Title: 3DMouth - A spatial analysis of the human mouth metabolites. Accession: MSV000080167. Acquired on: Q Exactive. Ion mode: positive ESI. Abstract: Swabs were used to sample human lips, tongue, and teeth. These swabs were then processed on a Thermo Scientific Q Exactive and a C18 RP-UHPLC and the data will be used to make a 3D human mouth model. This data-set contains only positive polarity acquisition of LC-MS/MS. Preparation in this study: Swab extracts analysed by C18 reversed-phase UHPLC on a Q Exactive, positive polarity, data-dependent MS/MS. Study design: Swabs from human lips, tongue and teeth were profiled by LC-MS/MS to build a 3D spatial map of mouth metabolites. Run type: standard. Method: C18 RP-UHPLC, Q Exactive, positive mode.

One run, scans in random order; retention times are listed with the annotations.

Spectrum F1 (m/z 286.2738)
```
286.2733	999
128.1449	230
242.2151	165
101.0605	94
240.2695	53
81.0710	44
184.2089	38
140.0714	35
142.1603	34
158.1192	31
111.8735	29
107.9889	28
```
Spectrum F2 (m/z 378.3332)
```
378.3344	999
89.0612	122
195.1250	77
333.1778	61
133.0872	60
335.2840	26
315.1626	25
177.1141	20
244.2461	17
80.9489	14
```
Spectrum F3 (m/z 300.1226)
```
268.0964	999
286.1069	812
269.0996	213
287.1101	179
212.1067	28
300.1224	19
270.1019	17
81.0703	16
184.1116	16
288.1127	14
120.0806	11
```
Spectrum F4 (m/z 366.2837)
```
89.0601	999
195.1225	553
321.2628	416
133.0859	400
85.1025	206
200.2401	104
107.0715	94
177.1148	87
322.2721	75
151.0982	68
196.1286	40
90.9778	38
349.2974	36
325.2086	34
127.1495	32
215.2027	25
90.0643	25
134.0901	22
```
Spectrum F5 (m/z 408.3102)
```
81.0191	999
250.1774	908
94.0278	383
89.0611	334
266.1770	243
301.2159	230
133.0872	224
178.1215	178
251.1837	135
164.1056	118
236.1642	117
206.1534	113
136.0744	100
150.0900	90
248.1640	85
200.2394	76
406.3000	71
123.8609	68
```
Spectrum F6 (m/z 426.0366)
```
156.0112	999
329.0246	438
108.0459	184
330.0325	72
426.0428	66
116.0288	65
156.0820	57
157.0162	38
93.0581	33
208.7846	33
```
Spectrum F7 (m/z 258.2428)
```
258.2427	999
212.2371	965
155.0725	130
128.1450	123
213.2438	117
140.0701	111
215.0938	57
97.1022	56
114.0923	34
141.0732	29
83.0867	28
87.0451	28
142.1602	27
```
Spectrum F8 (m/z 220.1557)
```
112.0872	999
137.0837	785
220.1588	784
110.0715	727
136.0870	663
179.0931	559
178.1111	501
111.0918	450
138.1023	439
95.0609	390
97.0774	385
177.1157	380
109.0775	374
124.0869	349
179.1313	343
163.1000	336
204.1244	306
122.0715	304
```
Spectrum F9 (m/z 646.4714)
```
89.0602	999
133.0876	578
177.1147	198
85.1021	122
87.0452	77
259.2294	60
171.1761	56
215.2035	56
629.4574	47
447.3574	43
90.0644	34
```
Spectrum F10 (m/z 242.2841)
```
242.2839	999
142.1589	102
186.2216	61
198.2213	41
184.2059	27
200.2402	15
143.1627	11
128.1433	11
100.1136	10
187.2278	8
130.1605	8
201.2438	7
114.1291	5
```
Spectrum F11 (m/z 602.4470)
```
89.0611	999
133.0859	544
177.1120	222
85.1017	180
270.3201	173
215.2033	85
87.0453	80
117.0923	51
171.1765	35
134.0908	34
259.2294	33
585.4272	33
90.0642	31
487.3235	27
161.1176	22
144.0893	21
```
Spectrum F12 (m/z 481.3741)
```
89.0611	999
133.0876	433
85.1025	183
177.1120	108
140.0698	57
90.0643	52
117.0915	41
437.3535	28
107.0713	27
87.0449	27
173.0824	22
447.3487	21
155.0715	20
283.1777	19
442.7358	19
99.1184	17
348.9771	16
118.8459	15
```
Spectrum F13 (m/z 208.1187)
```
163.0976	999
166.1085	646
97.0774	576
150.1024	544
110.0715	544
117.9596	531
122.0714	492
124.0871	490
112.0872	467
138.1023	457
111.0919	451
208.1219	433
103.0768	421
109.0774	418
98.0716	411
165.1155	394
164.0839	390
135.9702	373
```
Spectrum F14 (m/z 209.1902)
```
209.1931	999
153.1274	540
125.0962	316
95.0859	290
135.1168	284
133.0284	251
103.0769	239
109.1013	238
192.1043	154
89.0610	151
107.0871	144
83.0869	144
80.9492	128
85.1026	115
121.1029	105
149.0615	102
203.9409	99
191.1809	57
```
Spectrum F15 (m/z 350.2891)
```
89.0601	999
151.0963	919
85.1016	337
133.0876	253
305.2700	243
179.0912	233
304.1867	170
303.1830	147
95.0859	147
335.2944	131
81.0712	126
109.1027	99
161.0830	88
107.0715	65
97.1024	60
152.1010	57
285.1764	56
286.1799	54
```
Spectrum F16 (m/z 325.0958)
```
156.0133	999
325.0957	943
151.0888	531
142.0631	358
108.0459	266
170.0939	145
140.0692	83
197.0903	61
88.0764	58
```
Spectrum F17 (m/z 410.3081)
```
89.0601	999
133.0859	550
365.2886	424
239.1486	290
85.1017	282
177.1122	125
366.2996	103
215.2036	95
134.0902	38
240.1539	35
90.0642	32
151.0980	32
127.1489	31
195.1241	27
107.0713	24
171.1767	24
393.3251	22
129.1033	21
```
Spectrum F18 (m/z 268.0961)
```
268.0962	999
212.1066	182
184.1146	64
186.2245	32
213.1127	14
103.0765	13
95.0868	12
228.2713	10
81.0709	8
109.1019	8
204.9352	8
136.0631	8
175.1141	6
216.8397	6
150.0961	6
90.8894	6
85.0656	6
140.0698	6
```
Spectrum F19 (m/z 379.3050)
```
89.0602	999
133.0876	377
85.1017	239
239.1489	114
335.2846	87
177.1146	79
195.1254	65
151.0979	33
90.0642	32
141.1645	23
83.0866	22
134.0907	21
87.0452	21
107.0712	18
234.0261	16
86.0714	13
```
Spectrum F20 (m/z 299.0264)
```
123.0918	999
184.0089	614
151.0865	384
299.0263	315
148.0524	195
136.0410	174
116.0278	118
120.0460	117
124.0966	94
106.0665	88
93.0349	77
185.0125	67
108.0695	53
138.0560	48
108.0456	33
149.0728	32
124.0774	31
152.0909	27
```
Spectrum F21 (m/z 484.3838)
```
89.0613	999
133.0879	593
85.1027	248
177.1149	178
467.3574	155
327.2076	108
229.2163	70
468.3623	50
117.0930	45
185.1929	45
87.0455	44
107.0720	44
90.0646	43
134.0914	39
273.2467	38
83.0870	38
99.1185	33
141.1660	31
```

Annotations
F1 (286.2738): Ion formula C17H36NO2+; adduct and structure open. Confidence 0.98. RT = 3.7 min.
Peak assignments: m/z 81.0710 C6H9+; m/z 101.0605 C5H9O2+; m/z 128.1449 C8H18N+; m/z 142.1603 C9H20N+; m/z 158.1192 C8H16NO2+; m/z 240.2695 C16H34N+; m/z 286.2733 C17H36NO2+ (precursor)
F2 (378.3332): Ion formula C22H45NNaO2+; adduct and structure open. This ion alone may not settle the call. RT = 7.7 min
F3 (300.1226): C17H18NO4+; most likely C17H17NO4 as [M+H]+. No structure assigned. Likely class: Coumarins and derivatives. RT = 4.7 min.
Peak assignments: m/z 268.0964 C16H14NO3+; m/z 286.1069 C16H16NO4+; m/z 300.1224 C17H18NO4+ (precursor)
Chance of each structure for C17H17NO4 [M+H]+: COC(=O)c1cc2cc3c4c(c2oc1=O)CCCN4CCC3 (in silico) 0.20; none of these 0.80
F4 (366.2837): C18H40NO6+; most likely C18H36O6 as [M+NH4]+. No structure assigned. Likely class: Carboxylic acids and derivatives. RT = 6.5 min.
Peak assignments: m/z 85.1025 C6H13+; m/z 89.0601 C4H9O2+; m/z 107.0715 C4H11O3+; m/z 133.0859 C6H13O3+; m/z 151.0982 C6H15O4+; m/z 195.1225 C8H19O5+; m/z 200.2401 C13H30N+; m/z 321.2628 C17H37O5+
F5 (408.3102): Ion formula C24H42NO4+; adduct and structure open. Likely class: Benzene and substituted derivatives. This ion alone may not settle the call. RT = 8.2 min.
Peak assignments: m/z 81.0191 CH5O4+; m/z 200.2394 C13H30N+; m/z 206.1534 C13H20NO+; m/z 236.1642 C14H22NO2+; m/z 248.1640 C15H22NO2+; m/z 266.1770 C15H24NO3+
F6 (426.0366): C15H16N5O4S3+; most likely C15H15N5O4S3 as [M+H]+. No structure assigned. Likely class: Benzene and substituted derivatives. RT = 3.5 min.
Peak assignments: m/z 108.0459 C6H6NO+; m/z 116.0288 C3H6N3S+; m/z 156.0112 C6H6NO2S+; m/z 156.0820 C11H10N+; m/z 426.0428 C15H16N5O4S3+ (precursor)
Chance of each structure for C15H15N5O4S3 [M+H]+: Cc1nnc(NS(=O)(=O)c2ccc(NS(=O)(=O)c3ccc(N)cc3)cc2)s1 (in silico) 0.22; none of these 0.78
F7 (258.2428): C15H32NO2+; most likely C15H31NO2 as [M+H]+. No structure assigned. Likely class: Carboxylic acids and derivatives. Confidence 0.99. RT = 4.3 min.
Peak assignments: m/z 97.1022 C7H13+; m/z 128.1450 C8H18N+; m/z 212.2371 C14H30N+; m/z 258.2427 C15H32NO2+ (precursor)
Chance of each structure for C15H31NO2 [M+H]+: CCCCCCCC(NCCCCCC)C(=O)O (in silico) 0.11; 2-aminopentadecanoic acid, CCCCCCCCCCCCCC(N)C(=O)O 0.08; CCCCCCCNC(CCCCCC)C(=O)O (in silico) 0.03; none of these 0.78
F8 (220.1557): Ion formula probably C11H18N5+. RT = 10.4 min.
Peak assignments: m/z 95.0609 C5H7N2+; m/z 97.0774 C5H9N2+; m/z 109.0775 C6H9N2+; m/z 110.0715 C5H8N3+; m/z 111.0918 C6H11N2+; m/z 112.0872 C5H10N3+; m/z 122.0715 C6H8N3+; m/z 124.0869 C6H10N3+; m/z 136.0870 C7H10N3+; m/z 137.0837 C6H9N4+; m/z 138.1023 C7H12N3+; m/z 163.1000 C8H11N4+; m/z 177.1157 C9H13N4+; m/z 178.1111 C8H12N5+; m/z 179.1313 C9H15N4+; m/z 204.1244 C10H14N5+; m/z 220.1588 C11H18N5+ (precursor)
F9 (646.4714): C31H68NO12+; most likely C31H64O12 as [M+NH4]+. No structure assigned. Likely class: Organooxygen compounds. Confidence 0.96. RT = 5.7 min.
Peak assignments: m/z 85.1021 C6H13+; m/z 87.0452 C4H7O2+; m/z 89.0602 C4H9O2+; m/z 133.0876 C6H13O3+; m/z 171.1761 C11H23O+; m/z 215.2035 C13H27O2+; m/z 259.2294 C15H31O3+
Chance of each structure for C31H64O12 [M+NH4]+: CCCCCCCCCOCCOCCOCCOCCOCCOCCOCCOCCOCCOCCOCCO 0.45; none of these 0.55
F10 (242.2841): Level 3: C16H36N | [M]+ | Tetrabutylammonium or isomer | CCCC[N+](CCCC)(CCCC)CCCC. Class: Organic nitrogen compounds > Organonitrogen compounds. RT = 4.2 min.
Peak assignments: m/z 100.1136 C6H14N+; m/z 128.1433 C8H18N+; m/z 130.1605 C8H20N+; m/z 142.1589 C9H20N+; m/z 184.2059 C12H26N+; m/z 186.2216 C12H28N+; m/z 242.2839 C16H36N+ (precursor)
F11 (602.4470): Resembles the [M+NH4]+ spectrum of Polidocanol (CCCCCCCCCCCCOCCOCCOCCOCCOCCOCCOCCOCCOCCO, m/z 600.4681); the precursor differs by +O -CH2. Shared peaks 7, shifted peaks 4. Formula C29H60O11, [M+NH4]+. Treat the relationship as a lead only. RT = 5.7 min.
Peak assignments: m/z 85.1017 C6H13+; m/z 87.0453 C4H7O2+; m/z 89.0611 C4H9O2+; m/z 117.0923 C6H13O2+; m/z 133.0859 C6H13O3+; m/z 161.1176 C8H17O3+; m/z 171.1765 C11H23O+; m/z 177.1120 C8H17O4+; m/z 215.2033 C13H27O2+; m/z 259.2294 C15H31O3+
F12 (481.3741): Ion formula C25H53O8+; adduct and structure open. Likely class: Organooxygen compounds. Confidence 0.98. RT = 6.5 min.
Peak assignments: m/z 85.1025 C6H13+; m/z 89.0611 C4H9O2+; m/z 117.0915 C6H13O2+; m/z 133.0876 C6H13O3+; m/z 177.1120 C8H17O4+
F13 (208.1187): Ion formula C9H14N5O+; adduct and structure open. This ion alone may not settle the call. Confidence 0.91. RT = 9.4 min.
Peak assignments: m/z 97.0774 C5H9N2+; m/z 98.0716 C4H8N3+; m/z 109.0774 C6H9N2+; m/z 110.0715 C5H8N3+; m/z 111.0919 C6H11N2+; m/z 112.0872 C5H10N3+; m/z 122.0714 C6H8N3+; m/z 124.0871 C6H10N3+; m/z 138.1023 C7H12N3+; m/z 150.1024 C8H12N3+; m/z 163.0976 C8H11N4+; m/z 164.0839 C8H10N3O+; m/z 165.1155 C8H13N4+; m/z 166.1085 C7H12N5+; m/z 208.1219 C9H14N5O+ (precursor)
F14 (209.1902): Ion formula C14H25O+; adduct and structure open. RT = 5.1 min.
Peak assignments: m/z 83.0869 C6H11+; m/z 85.1026 C6H13+; m/z 95.0859 C7H11+; m/z 107.0871 C8H11+; m/z 109.1013 C8H13+; m/z 121.1029 C9H13+; m/z 125.0962 C8H13O+; m/z 135.1168 C10H15+; m/z 153.1274 C10H17O+; m/z 191.1809 C14H23+; m/z 209.1931 C14H25O+ (precursor)
F15 (350.2891): Ion formula C18H40NO5+; adduct and structure open. This ion alone may not settle the call. RT = 7.4 min.
Peak assignments: m/z 81.0712 C6H9+; m/z 85.1016 C6H13+; m/z 95.0859 C7H11+; m/z 97.1024 C7H13+; m/z 107.0715 C4H11O3+; m/z 109.1027 C8H13+; m/z 151.0963 C6H15O4+; m/z 161.0830 C7H13O4+; m/z 179.0912 C7H15O5+; m/z 305.2700 C17H37O4+
F16 (325.0958): C13H17N4O4S+; most likely C13H16N4O4S as [M+H]+. No structure assigned. Likely class: Benzene and substituted derivatives. Confidence 0.94. RT = 3.8 min.
Peak assignments: m/z 88.0764 C4H10NO+; m/z 108.0459 C6H6NO+; m/z 151.0888 C8H11N2O+; m/z 156.0133 C6H6NO2S+; m/z 170.0939 C7H12N3O2+; m/z 325.0957 C13H17N4O4S+ (precursor)
Chance of each structure for C13H16N4O4S [M+H]+: CCOc1nc(NS(=O)(=O)c2ccc(N)cc2)cc(OC)n1 (in silico) 0.09; CCOc1cc(NS(=O)(=O)c2ccc(N)cc2)nc(OC)n1 (in silico) 0.05; CCOc1cc(OC)nc(NS(=O)(=O)c2ccc(N)cc2)n1 (in silico) 0.03; none of these 0.83
F17 (410.3081): C20H44NO7+; most likely C20H40O7 as [M+NH4]+. No structure assigned. Likely class: Carboxylic acids and derivatives. Confidence 0.91. RT = 6.4 min.
Peak assignments: m/z 85.1017 C6H13+; m/z 89.0601 C4H9O2+; m/z 133.0859 C6H13O3+; m/z 177.1122 C8H17O4+; m/z 215.2036 C13H27O2+; m/z 239.1486 C10H23O6+; m/z 365.2886 C19H41O6+
Chance of each structure for C20H40O7 [M+NH4]+: CCCCCCCCCOCCOCCOCCOCCOCCOC=O (in silico) 0.14; none of these 0.86
F18 (268.0961): Ion formula C16H14NO3+; adduct and structure open. Likely class: Coumarins and derivatives. Confidence 0.99. RT = 4.7 min.
Peak assignments: m/z 81.0709 C6H9+; m/z 184.1146 C13H14N+; m/z 212.1066 C14H14NO+; m/z 268.0962 C16H14NO3+ (precursor)
Chance of each structure for C16H15NO4 [M+H-H2O]+: Coumarin 343, O=C(O)c1cc2cc3c4c(c2oc1=O)CCCN4CCC3 0.30; none of these 0.70
F19 (379.3050): Ion formula C20H43O6+; adduct and structure open. Likely class: Organooxygen compounds. RT = 6.1 min.
Peak assignments: m/z 85.1017 C6H13+; m/z 89.0602 C4H9O2+; m/z 133.0876 C6H13O3+; m/z 177.1146 C8H17O4+; m/z 195.1254 C8H19O5+; m/z 239.1489 C10H23O6+
F20 (299.0264): C10H11N4O3S2+; most likely C10H10N4O3S2 as [M+H]+. No structure assigned. Likely class: Benzene and substituted derivatives. Confidence 0.98. RT = 2.5 min.
Peak assignments: m/z 93.0349 C6H5O+; m/z 106.0665 C7H8N+; m/z 116.0278 C3H6N3S+; m/z 120.0460 C7H6NO+; m/z 123.0918 C7H11N2+; m/z 136.0410 C7H6NO2+; m/z 138.0560 C7H8NO2+; m/z 151.0865 C8H11N2O+; m/z 299.0263 C10H11N4O3S2+ (precursor)
Chance of each structure for C10H10N4O3S2 [M+H]+: Cc1nnc(NS(=O)(=O)c2ccc(NC=O)cc2)s1 (in silico) 0.16; CN(c1nncs1)S(=O)(=O)c1ccc(NC=O)cc1 (in silico) 0.03; none of these 0.81
F21 (484.3838): C24H54NO8+; most likely C24H50O8 as [M+NH4]+. No structure assigned. Likely class: Organooxygen compounds. Confidence 0.98. RT = 6.1 min.
Peak assignments: m/z 85.1027 C6H13+; m/z 87.0455 C4H7O2+; m/z 89.0613 C4H9O2+; m/z 107.0720 C4H11O3+; m/z 117.0930 C6H13O2+; m/z 133.0879 C6H13O3+; m/z 229.2163 C14H29O2+; m/z 467.3574 C24H51O8+
Chance of each structure for C24H50O8 [M+NH4]+: CCCCCCCCCCOCCOCCOCCOCCOCCOCCOCCO 0.50; none of these 0.50
